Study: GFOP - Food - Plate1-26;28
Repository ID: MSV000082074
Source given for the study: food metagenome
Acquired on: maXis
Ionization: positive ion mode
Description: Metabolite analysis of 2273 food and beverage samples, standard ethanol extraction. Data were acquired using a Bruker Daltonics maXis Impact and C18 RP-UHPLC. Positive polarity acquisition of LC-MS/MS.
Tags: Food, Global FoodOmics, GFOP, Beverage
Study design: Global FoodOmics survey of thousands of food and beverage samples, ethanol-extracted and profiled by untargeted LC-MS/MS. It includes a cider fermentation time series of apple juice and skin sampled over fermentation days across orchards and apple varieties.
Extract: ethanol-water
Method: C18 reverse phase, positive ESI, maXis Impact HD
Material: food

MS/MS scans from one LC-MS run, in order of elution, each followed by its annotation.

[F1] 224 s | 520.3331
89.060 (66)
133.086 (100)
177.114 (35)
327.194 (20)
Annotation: Ion formula C22H50NO12+; adduct and structure open. Likely class: Organooxygen compounds.
Peak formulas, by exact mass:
89.060 C4H9O2+
133.086 C6H13O3+
177.114 C11H15NO+•

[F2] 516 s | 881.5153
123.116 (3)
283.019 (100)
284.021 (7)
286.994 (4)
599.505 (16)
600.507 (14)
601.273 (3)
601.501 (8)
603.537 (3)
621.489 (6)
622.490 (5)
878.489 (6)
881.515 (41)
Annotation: Ion C45H79NaO13P+, likely [M+Na]+ of C45H79O13P; structure open. Likely class: Glycerophospholipids.

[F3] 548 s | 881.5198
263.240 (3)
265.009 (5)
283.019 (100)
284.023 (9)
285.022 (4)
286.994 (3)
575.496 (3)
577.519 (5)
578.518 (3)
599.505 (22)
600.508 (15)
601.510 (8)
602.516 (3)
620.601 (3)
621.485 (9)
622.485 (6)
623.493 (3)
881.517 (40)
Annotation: Ion C45H79NaO13P+, likely [M+Na]+ of C45H79O13P; structure open. Likely class: Glycerophospholipids.
Peak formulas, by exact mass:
599.505 C39H67O4+
881.517 C45H79NaO13P+ precursor

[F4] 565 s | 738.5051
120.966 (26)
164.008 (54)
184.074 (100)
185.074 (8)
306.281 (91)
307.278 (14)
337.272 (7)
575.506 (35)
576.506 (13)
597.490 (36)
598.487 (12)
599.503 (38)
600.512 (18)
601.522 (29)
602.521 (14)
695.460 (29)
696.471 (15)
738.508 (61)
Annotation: Ion formula C39H74NNaO8P+; adduct and structure open. Likely class: Glycerophospholipids.
Peak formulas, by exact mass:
164.008 C2H8NNaO4P+
575.506 C37H67O4+ (loss of C2H7NNaO4P)
599.503 C37H68NaO4+ (loss of C2H6NO4P)
695.460 C37H69NaO8P+ (loss of C2H5N)
738.508 C39H74NNaO8P+ precursor

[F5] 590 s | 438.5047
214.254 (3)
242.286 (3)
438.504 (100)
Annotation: Ion formula C30H64N+; adduct and structure open. Likely class: Organonitrogen compounds.
Ranked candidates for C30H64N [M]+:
Dimethyl-ditetradecylammonium, CCCCCCCCCCCCCC[N+](C)(C)CCCCCCCCCCCCCC (0.29)
not listed (0.71)
Peak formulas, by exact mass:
242.286 C16H36N+ (loss of C14H28)
438.504 C30H64N+ precursor

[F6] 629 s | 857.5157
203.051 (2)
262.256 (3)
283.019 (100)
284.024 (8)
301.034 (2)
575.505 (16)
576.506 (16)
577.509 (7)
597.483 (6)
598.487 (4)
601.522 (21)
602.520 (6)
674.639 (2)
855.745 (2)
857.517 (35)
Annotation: Ion C43H79NaO13P+, likely [M+Na]+ of C43H79O13P; structure open. Likely class: Glycerophospholipids.
Peak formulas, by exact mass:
283.019 C6H13NaO9P+
575.505 C37H67O4+
601.522 C39H69O4+
857.517 C43H79NaO13P+ precursor

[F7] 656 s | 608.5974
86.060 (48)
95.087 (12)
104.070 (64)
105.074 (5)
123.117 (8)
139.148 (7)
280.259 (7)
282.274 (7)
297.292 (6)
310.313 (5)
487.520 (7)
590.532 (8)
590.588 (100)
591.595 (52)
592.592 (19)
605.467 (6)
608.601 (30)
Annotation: Ion formula C39H78NO3+; adduct and structure open.
Peak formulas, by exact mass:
86.060 C4H8NO+
104.070 C4H10NO2+
123.117 C9H15+
139.148 C10H19+
590.588 C39H76NO2+ (loss of H2O)
608.601 C39H78NO3+ precursor

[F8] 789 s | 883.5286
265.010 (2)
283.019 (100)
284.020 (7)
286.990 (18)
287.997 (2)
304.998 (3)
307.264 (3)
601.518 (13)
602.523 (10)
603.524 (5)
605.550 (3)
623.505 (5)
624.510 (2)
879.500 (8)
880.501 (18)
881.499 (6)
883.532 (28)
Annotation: Ion C45H81NaO13P+, likely [M+Na]+ of C45H81O13P; structure open. Likely class: Glycerophospholipids.
Peak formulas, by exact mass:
283.019 C6H13NaO9P+
883.532 C45H81NaO13P+ precursor
